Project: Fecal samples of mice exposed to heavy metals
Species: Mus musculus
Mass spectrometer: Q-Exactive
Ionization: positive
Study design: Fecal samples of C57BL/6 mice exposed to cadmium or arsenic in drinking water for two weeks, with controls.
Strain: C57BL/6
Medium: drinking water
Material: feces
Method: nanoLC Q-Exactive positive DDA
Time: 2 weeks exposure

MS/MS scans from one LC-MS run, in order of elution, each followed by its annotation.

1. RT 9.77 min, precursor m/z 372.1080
* (146.0603, 999) = C9H8NO+
* (191.0343, 231) = C10H7O4+
* (165.0549, 200) = C9H9O3+
* (209.0449, 193) = C10H9O5+
* (336.0873, 148) = C19H14NO5+ (loss of 2 H2O)
* (295.0845, 78)
* (292.0975, 49) = C18H14NO3+ (loss of CH4O4)
* (172.0397, 44) = C10H6NO2+
* (318.0767, 42) = C19H12NO4+ (loss of 3 H2O)
* (294.0769, 39)
C19H18NO7+; most likely C19H17NO7 as [M+H]+. No structure assigned.

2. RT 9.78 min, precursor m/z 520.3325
* (89.0603, 999) = C4H9O2+ from *CCOCCO
* (133.0862, 719) = C6H13O3+ from *CCOCCOCCO
* (177.1124, 161) = C8H17O4+ from *CCOCCOCCOCCO
* (87.0447, 83) = C4H7O2+
* (131.0706, 35) = C6H11O3+
* (86.0971, 22)
* (188.0709, 20)
undecaethylene glycol, C22H46O12, [M+NH4]+, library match (level 2). SMILES OCCOCCOCCOCCOCCOCCOCCOCCOCCOCCOCCO A positional isomer or stereoisomer could give the same spectrum.

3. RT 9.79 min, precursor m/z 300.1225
* (254.1180, 999) = C16H16NO2+ (loss of CH2O2)
* (197.0966, 618) = C14H13O+
* (265.1440, 318)
* (247.1333, 270)
* (236.1076, 264) = C16H14NO+ (loss of CH2O2 + H2O)
* (89.0604, 203)
* (203.1071, 170) = C13H15O2+ (loss of C4H3NO2)
* (175.0758, 140) = C11H11O2+
* (229.1226, 124) = C15H17O2+ (loss of C2HNO2)
* (132.0812, 121) = C9H10N+
C17H18NO4+; most likely C17H17NO4 as [M+H]+. No structure assigned.

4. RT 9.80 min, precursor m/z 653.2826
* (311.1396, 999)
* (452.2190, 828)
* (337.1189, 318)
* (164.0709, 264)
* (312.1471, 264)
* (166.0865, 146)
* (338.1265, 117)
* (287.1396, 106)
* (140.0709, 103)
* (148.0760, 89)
Not annotated.

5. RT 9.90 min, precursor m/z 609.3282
* (466.2348, 999) = C26H32N3O5+
* (467.2423, 350) = C28H35O6+
* (343.1660, 160) = C19H23N2O4+
* (468.2503, 157) = C26H34N3O5+
* (344.1737, 92) = C16H26NO7+
* (359.1605, 81) = C19H23N2O5+
* (394.2133, 60) = C23H28N3O3+
* (86.0971, 59) = C5H12N+
* (301.1552, 44) = C17H21N2O3+
* (72.0816, 43) = C4H10N+
C33H45N4O7+; most likely C33H44N4O7 as [M+H]+. No structure assigned.

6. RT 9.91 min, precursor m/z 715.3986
* (230.0776, 999) = C8H12N3O5+
* (86.0971, 938) = C5H12N+
* (242.1504, 307) = C11H20N3O3+
* (383.1568, 201)
* (197.1290, 145) = C10H17N2O2+
* (400.1841, 139)
* (454.1943, 131) = C19H28N5O8+
* (298.1406, 129) = C13H20N3O5+
* (212.0672, 123) = C8H10N3O4+
* (343.1624, 120)
C31H55N8O11+; most likely C31H54N8O11 as [M+H]+. No structure assigned.

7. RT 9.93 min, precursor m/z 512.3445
* (229.1549, 999) = C11H21N2O3+
* (70.0659, 545) = C4H8N+
* (86.0971, 476) = C5H12N+
* (171.1131, 121) = C8H15N2O2+
* (143.1182, 97) = C7H15N2O+
* (183.1496, 46) = C10H19N2O+
* (184.0739, 42)
* (84.0816, 31)
* (116.0710, 28)
* (104.1076, 27)
The ion is C25H46N5O6+.

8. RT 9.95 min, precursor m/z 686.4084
* (244.0932, 999) = C9H14N3O5+
* (86.0971, 496) = C5H12N+
* (357.1776, 408)
* (173.0561, 224) = C6H9N2O4+
* (329.1827, 168)
* (185.1654, 150) = C10H21N2O+
* (213.1604, 100) = C11H21N2O2+
* (199.0719, 80) = C8H11N2O4+
* (72.0816, 75) = C4H10N+
* (227.1759, 73) = C12H23N2O2+
C31H56N7O10+; most likely C31H55N7O10 as [M+H]+. No structure assigned.

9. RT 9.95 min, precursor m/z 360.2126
* (86.0971, 999) = C5H12N+
* (72.0816, 865) = C4H10N+
* (316.2026, 384)
* (201.1238, 332) = C9H17N2O3+
* (70.0659, 96) = C4H8N+
* (231.1707, 88) = C11H23N2O3+
* (132.1023, 87) = C6H14NO2+
* (188.1187, 79) = C11H14N3+
* (116.0710, 78) = C5H10NO2+
* (229.1187, 66) = C10H17N2O4+
C16H30N3O6+; most likely C16H29N3O6 as [M+H]+. No structure assigned.

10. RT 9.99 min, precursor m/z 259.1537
* (223.1331, 999) = C13H19O3+ (loss of 2 H2O)
* (177.1278, 643) = C12H17O+ (loss of CH6O4)
* (205.1228, 435) = C13H17O2+ (loss of 3 H2O)
* (195.1385, 391) = C12H19O2+ (loss of CH2O2 + H2O)
* (159.1171, 289) = C12H15+
* (123.0809, 267) = C8H11O+
* (121.1016, 207) = C9H13+
* (135.1172, 202) = C10H15+
* (127.1121, 185) = C8H15O+
* (107.0861, 184) = C8H11+
C13H23O5+; most likely C13H22O5 as [M+H]+. No structure assigned.

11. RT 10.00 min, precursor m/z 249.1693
* (195.1385, 999) = C12H19O2+ (loss of 3 H2O)
* (81.0706, 946) = C6H9+
* (149.1328, 846) = C11H17+
* (213.1489, 770) = C12H21O3+ (loss of 2 H2O)
* (95.0861, 694) = C7H11+
* (167.1433, 674) = C11H19O+ (loss of CH6O4)
* (135.1172, 644) = C10H15+
* (93.0705, 639) = C7H9+
* (67.0551, 576) = C5H7+
* (97.0654, 551) = C6H9O+
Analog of Dodecanedioic acid (O=C(O)CCCCCCCCCCC(=O)O); mass difference +18.0106, +H2O. Ion formula C12H25O5+. The formula is firmer than the structure.

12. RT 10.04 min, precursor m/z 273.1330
* (169.0863, 999) = C9H13O3+
* (109.0653, 453) = C7H9O+
* (127.0758, 411) = C7H11O2+
* (101.0603, 385) = C5H9O2+
* (139.1121, 321) = C9H15O+
* (111.0446, 314) = C6H7O2+
* (121.1016, 256) = C9H13+
* (123.0809, 252) = C8H11O+
* (167.1069, 175) = C10H15O2+
* (81.0706, 138) = C6H9+
The ion is C13H21O6+. Another ion of the same compound would help confirm this.

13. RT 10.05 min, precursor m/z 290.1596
* (169.0863, 999) = C9H13O3+
* (127.0758, 308) = C7H11O2+
* (227.1282, 222) = C12H19O4+ (loss of CH5NO2)
* (101.0603, 206) = C5H9O2+
* (167.1071, 188) = C10H15O2+
* (139.1121, 153) = C9H15O+
* (109.0653, 149) = C7H9O+
* (111.0446, 118) = C6H7O2+
* (121.1017, 102) = C9H13+
* (185.1178, 89) = C10H17O3+
The ion is C13H24NO6+.

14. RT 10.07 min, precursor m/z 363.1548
* (194.0816, 999) = C10H12NO3+
* (166.0866, 336) = C9H12NO2+
* (152.0709, 231) = C8H10NO2+
* (303.1346, 137) = C16H19N2O4+ (loss of C2H4O2)
* (251.0473, 119)
* (275.1396, 118) = C15H19N2O3+ (loss of C3H4O3)
* (345.1451, 46) = C18H21N2O5+ (loss of H2O)
* (107.0861, 34)
* (317.1490, 34)
* (181.0863, 33)
Ion formula probably C18H23N2O6+.

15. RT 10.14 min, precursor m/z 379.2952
* (72.0816, 999) = C4H10N+
* (89.1080, 489) = C4H13N2+
* (361.2859, 345) = C22H37N2O2+ (loss of H2O)
* (344.2593, 301) = C22H34NO2+ (loss of H2O + NH3)
* (87.0448, 202) = C4H7O2+
* (149.1328, 103) = C11H17+
* (227.1798, 90)
* (290.2123, 84) = C18H28NO2+ (loss of C4H11NO)
* (98.0607, 84) = C5H8NO+
* (326.2486, 76) = C22H32NO+ (loss of 2 H2O + NH3)
Ion formula probably C22H39N2O3+.

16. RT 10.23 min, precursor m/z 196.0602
* (178.0501, 999) = C9H8NO3+ (loss of H2O)
* (150.0552, 554) = C8H8NO2+ (loss of CH2O2)
* (93.0705, 51) = C7H9+
* (81.0706, 51) = C6H9+
* (107.0860, 50)
* (95.0860, 40)
* (137.0599, 38)
* (67.0551, 37)
* (135.1174, 37)
* (95.0497, 35)
C9H10NO4+; most likely C9H9NO4 as [M+H]+. No structure assigned.
Possible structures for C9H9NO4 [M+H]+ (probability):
- 2-Hydroxy-7-methoxy-2H-1,4-benzoxazin-3(4H)-one, COc1ccc2c(c1)OC(O)C(=O)N2 0.43
- not listed 0.57

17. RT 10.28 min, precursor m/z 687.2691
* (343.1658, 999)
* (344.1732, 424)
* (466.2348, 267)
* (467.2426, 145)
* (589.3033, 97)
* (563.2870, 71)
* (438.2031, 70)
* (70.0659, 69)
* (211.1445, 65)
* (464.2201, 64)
No annotation.

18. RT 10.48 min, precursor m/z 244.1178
* (167.0706, 999) = C9H11O3+ (loss of C2H7NO2)
* (209.0813, 172) = C11H13O4+ (loss of H2O + NH3)
* (177.0550, 124) = C10H9O3+ (loss of CH9NO2)
* (227.0919, 39)
* (149.0601, 29)
* (168.0739, 23)
* (191.1071, 22)
C11H18NO5+; most likely C11H14O5 as [M+NH4]+. No structure assigned.
Possible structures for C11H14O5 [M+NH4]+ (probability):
- 3-(3-methylfuran-2,5-diyl)-dipropionic acid, Cc1cc(CCC(=O)O)oc1CCC(=O)O 0.10
- not listed 0.90

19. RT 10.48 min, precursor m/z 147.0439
* (147.0449, 999) = C9H7O2+ (precursor)
* (119.0495, 888) = C8H7O+ (loss of CO)
* (91.0548, 322) = C7H7+ (loss of C2O2)
* (119.0857, 91)
* (129.0533, 63)
* (84.0814, 59)
* (105.0703, 52)
* (69.0700, 45)
* (101.0602, 35)
* (130.0868, 31)
The ion is C9H7O2+. Possibly formed in the source.

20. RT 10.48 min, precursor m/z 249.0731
* (161.0963, 999)
* (137.0461, 684)
* (137.0600, 682) = C8H9O2+
* (93.0705, 656) = C7H9+
* (231.1385, 593)
* (133.1015, 580)
* (121.1015, 565) = C9H13+
* (95.0862, 564) = C7H11+
* (107.0860, 517) = C8H11+
* (231.1007, 507)
C11H14NaO5+; most likely C11H14O5 as [M+Na]+. No structure assigned. Another ion of the same compound would help confirm this.

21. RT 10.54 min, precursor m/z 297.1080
* (152.0344, 999) = C7H6NO3+
* (180.0293, 787) = C8H6NO4+
* (205.0975, 469) = C11H13N2O2+ (loss of C2H4O4)
* (179.1181, 467) = C10H15N2O+
* (72.0815, 230) = C4H10N+
* (233.0924, 199) = C12H13N2O3+ (loss of CH2O2 + H2O)
* (80.0501, 86) = C5H6N+
* (122.0239, 79) = C6H4NO2+
* (251.1032, 77) = C12H15N2O4+ (loss of CH2O2)
* (225.1238, 53) = C11H17N2O3+ (loss of C2O3)
C13H17N2O6+; most likely C13H16N2O6 as [M+H]+. No structure assigned.

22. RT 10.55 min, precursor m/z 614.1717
* (207.0656, 999) = C11H11O4+
* (175.0393, 468) = C10H7O3+
* (181.0500, 130) = C9H9O4+
* (147.0444, 79) = C9H7O2+
* (119.0496, 52) = C8H7O+
C26H32NO16+; most likely C26H28O16 as [M+NH4]+. No structure assigned. Likely class: Organooxygen compounds.

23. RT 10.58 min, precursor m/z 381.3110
* (72.0816, 999) = C4H10N+
* (89.1080, 733) = C4H13N2+
* (363.3013, 629) = C22H39N2O2+ (loss of H2O)
* (346.2747, 327) = C22H36NO2+ (loss of H2O + NH3)
* (229.1955, 131)
* (292.2277, 125) = C18H30NO2+ (loss of C4H11NO)
* (257.1904, 98)
* (381.3132, 98) = C22H41N2O3+ (precursor)
* (247.2060, 86) = C17H27O+
* (328.2643, 85) = C22H34NO+ (loss of 2 H2O + NH3)
C22H41N2O3+; most likely C22H40N2O3 as [M+H]+. No structure assigned.
Possible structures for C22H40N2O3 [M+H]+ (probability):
- CCCCCC(O)C=CC1CCC(=O)C1CCCCC(=O)NCCCCN (in silico) 0.11
- not listed 0.89

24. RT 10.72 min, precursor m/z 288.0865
* (288.0872, 999) = C15H14NO5+ (precursor)
* (215.0582, 979) = C12H9NO3+•
* (228.0659, 572) = C13H10NO3+ (loss of C2H4O2)
* (270.0761, 482) = C15H12NO4+ (loss of H2O)
* (217.1227, 255)
* (235.1332, 168)
* (86.0971, 166)
* (100.0763, 165)
* (200.0712, 160) = C12H10NO2+ (loss of C3H4O3)
* (242.0816, 148) = C14H12NO3+ (loss of CH2O2)
C15H14NO5+ fits the precursor and fragments; [M+H]+ of C15H13NO5. Structure not assigned.

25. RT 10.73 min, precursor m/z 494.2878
* (184.0736, 999) = C5H15NO4P+
* (104.1075, 350) = C5H14NO+
* (224.0380, 262)
* (86.0971, 93) = C5H12N+
* (264.1365, 69) = C11H23NO4P+
* (125.0001, 27)
* (151.0394, 27)
* (60.0817, 22)
The ion is C23H45NO8P+. Likely class: Glycerophospholipids.

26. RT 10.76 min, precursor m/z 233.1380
* (133.1014, 999) = C10H13+
* (151.1119, 910) = C10H15O+ (loss of CH6O4)
* (187.0955, 605)
* (215.1280, 451) = C11H19O4+ (loss of H2O)
* (179.1069, 393) = C11H15O2+ (loss of 3 H2O)
* (109.1016, 260) = C8H13+
* (161.0963, 181) = C11H13O+ (loss of H8O4)
* (169.1226, 177) = C10H17O2+ (loss of CH2O2 + H2O)
* (197.1176, 142) = C11H17O3+ (loss of 2 H2O)
* (91.0548, 125) = C7H7+
C11H21O5+; most likely C11H20O5 as [M+H]+. No structure assigned.
Possible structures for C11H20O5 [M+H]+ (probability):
- 3-hydroxyundecanedioic acid, O=C(O)CCCCCCCC(O)CC(=O)O 0.45
- not listed 0.55

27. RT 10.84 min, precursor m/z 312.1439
* (124.0760, 999) = C7H10NO+
* (166.0866, 358) = C9H12NO2+
* (234.1129, 193) = C13H16NO3+ (loss of C2H6O3)
* (294.1349, 139) = C15H20NO5+ (loss of H2O)
* (138.0916, 130) = C8H12NO+
* (69.0707, 87) = C5H9+
* (248.1285, 85) = C14H18NO3+ (loss of CH2O2 + H2O)
* (276.1238, 82) = C15H18NO4+ (loss of 2 H2O)
* (81.0706, 67) = C6H9+
* (206.1181, 54) = C12H16NO2+
The ion is C15H22NO6+.

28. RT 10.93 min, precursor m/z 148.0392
* (148.0395, 999) = C8H6NO2+ (precursor)
* (120.0447, 178) = C7H6NO+ (loss of CO)
* (92.0501, 59) = C6H6N+ (loss of C2O2)
* (119.0859, 42)
* (130.0291, 30)
* (87.0447, 26)
* (106.9051, 25)
* (84.0451, 24)
* (71.0499, 23)
* (95.0497, 21)
The ion is C8H6NO2+.

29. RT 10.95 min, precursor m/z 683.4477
* (132.1023, 999) = C6H14NO2+
* (133.1015, 726) = C10H13+
* (86.0971, 587) = C5H12N+
* (324.2177, 587) = C18H30NO4+
* (193.1228, 544) = C12H17O2+
* (175.1122, 451) = C12H15O+
* (306.2072, 431) = C18H28NO3+
* (151.1121, 415) = C10H15O+
* (278.2122, 392) = C17H28NO2+
* (147.1172, 319) = C11H15+
The ion is C36H63N2O10+.

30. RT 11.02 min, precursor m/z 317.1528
* (116.0710, 999) = C5H10NO2+
* (104.0534, 516) = C4H10NS+
* (70.0660, 223) = C4H8N+
* (174.0952, 141) = C8H16NOS+
* (271.2063, 95)
* (253.1956, 60)
* (56.0504, 54) = C3H6N+
* (126.0917, 36)
* (299.2014, 29)
* (202.0904, 21)
C14H25N2O4S+; most likely C14H24N2O4S as [M+H]+. No structure assigned.

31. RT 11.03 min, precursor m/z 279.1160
* (231.1131, 999) = C13H15N2O2+ (loss of CH4S)
* (149.0237, 267)
* (203.1186, 119) = C12H15N2O+ (loss of C2H4OS)
* (175.0872, 76) = C10H11N2O+
* (91.0548, 39)
* (186.0919, 37)
* (57.0708, 34)
* (232.1167, 29)
* (120.0812, 26)
C14H19N2O2S+; most likely C14H18N2O2S as [M+H]+. No structure assigned.
Possible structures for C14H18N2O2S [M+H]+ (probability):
- 3-benzyl-6-(2-methylsulfanylethyl)piperazine-2,5-dione, CSCCC1NC(=O)C(Cc2ccccc2)NC1=O (in silico) 0.20
- not listed 0.80

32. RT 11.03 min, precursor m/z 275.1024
* (202.0868, 999) = C12H12NO2+ (loss of C2H3NO2)
* (159.0921, 683) = C10H11N2+
* (184.0764, 267) = C12H10NO+ (loss of C2H5NO3)
* (107.0497, 148) = C7H7O+
* (130.0656, 117) = C9H8N+
* (240.0660, 78) = C14H10NO3+ (loss of H2O + NH3)
* (258.0763, 75) = C14H12NO4+ (loss of NH3)
* (188.0712, 72) = C11H10NO2+ (loss of C3H5NO2)
* (257.0935, 65) = C14H13N2O3+ (loss of H2O)
* (81.0706, 64) = C6H9+
C14H15N2O4+; most likely C14H14N2O4 as [M+H]+. No structure assigned.
Possible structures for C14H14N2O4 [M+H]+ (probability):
- CC1(C(=O)O)NC(C(=O)O)Cc2c1[nH]c1ccccc21 0.31
- O=C(O)CC1NC(C(=O)O)Cc2c1[nH]c1ccccc21 (in silico) 0.09
- 3-(1H-indol-3-yl)-2-(2-oxopropanoylamino)propanoic acid, CC(=O)C(=O)NC(Cc1c[nH]c2ccccc12)C(=O)O (in silico) 0.03
- not listed 0.57

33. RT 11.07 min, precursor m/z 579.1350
* (207.0657, 999) = C11H11O4+
* (175.0395, 757) = C10H7O3+
* (181.0500, 594) = C9H9O4+
* (147.0444, 145) = C9H7O2+
* (119.0497, 94) = C8H7O+
* (91.0550, 21)
The ion is C26H27O15+.

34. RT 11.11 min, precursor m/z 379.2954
* (361.2857, 999) = C22H37N2O2+ (loss of H2O)
* (344.2591, 629) = C22H34NO2+ (loss of H2O + NH3)
* (72.0805, 380) = C4H10N+
* (189.1127, 221)
* (255.1749, 215)
* (379.2965, 162) = C22H39N2O3+ (precursor)
* (273.1855, 146)
* (245.1904, 138) = C17H25O+
* (290.2121, 129) = C18H28NO2+ (loss of C4H11NO)
* (190.1160, 128)
C22H39N2O3+; most likely C22H38N2O3 as [M+H]+. No structure assigned.

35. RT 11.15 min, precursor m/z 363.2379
* (291.1961, 999) = C18H27O3+ (loss of H8O4)
* (273.1855, 984) = C18H25O2+ (loss of H10O5)
* (121.1016, 905) = C9H13+
* (125.0965, 509) = C8H13O+
* (139.1120, 430) = C9H15O+
* (81.0706, 392) = C6H9+
* (189.1127, 388) = C9H17O4+
* (107.0860, 381) = C8H11+
* (251.0472, 343)
* (263.2011, 303) = C17H27O2+
C18H35O7+; most likely C18H34O7 as [M+H]+. No structure assigned.

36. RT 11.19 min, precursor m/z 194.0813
* (150.0918, 999) = C9H12NO+ (loss of CO2)
* (194.0817, 974) = C10H12NO3+ (precursor)
* (177.0551, 795) = C10H9O3+ (loss of NH3)
* (145.0289, 262) = C9H5O2+ (loss of CH7NO)
* (133.1016, 251)
* (106.0658, 117) = C7H8N+ (loss of C3H4O3)
* (134.1049, 90)
* (69.0707, 81) = C5H9+
* (148.0760, 72) = C9H10NO+ (loss of CH2O2)
* (122.0969, 69) = C8H12N+ (loss of C2O3)
The ion is C10H12NO3+.

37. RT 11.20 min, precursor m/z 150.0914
* (150.0917, 999) = C9H12NO+ (precursor)
* (106.0657, 216) = C7H8N+ (loss of C2H4O)
* (122.0969, 79) = C8H12N+ (loss of CO)
* (107.0861, 74) = C8H11+ (loss of HNCO)
* (109.0654, 51) = C7H9O+ (loss of C2H3N)
* (80.0504, 49) = C5H6N+ (loss of C4H6O)
* (105.0706, 41) = C8H9+ (loss of CH3NO)
* (108.9046, 40)
* (93.0706, 38) = C7H9+ (loss of C2H3NO)
* (91.0550, 33) = C7H7+ (loss of C2H5NO)
The ion is C9H12NO+. May be an in-source fragment of 36.

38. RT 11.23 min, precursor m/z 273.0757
* (139.0392, 999) = C7H7O3+
* (163.0392, 832) = C9H7O3+
* (273.0765, 632) = C15H13O5+ (precursor)
* (111.0446, 334) = C6H7O2+
* (135.0444, 321) = C8H7O2+
* (123.0445, 268) = C7H7O2+
* (227.0706, 234) = C14H11O3+ (loss of CH2O2)
* (137.0236, 186) = C7H5O3+
* (245.0815, 77) = C14H13O4+ (loss of CO)
* (148.0760, 72)
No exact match. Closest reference: Dihydrodaidzein, O=C1c2ccc(O)cc2OCC1c1ccc(O)cc1 ([M+H]+ 257.0808), shifted by +15.9949 (+O). Formula C15H12O5, [M+H]+. Probably an extra oxygen (hydroxylated or oxidized form); the site is not known. Treat the relationship as a lead only.
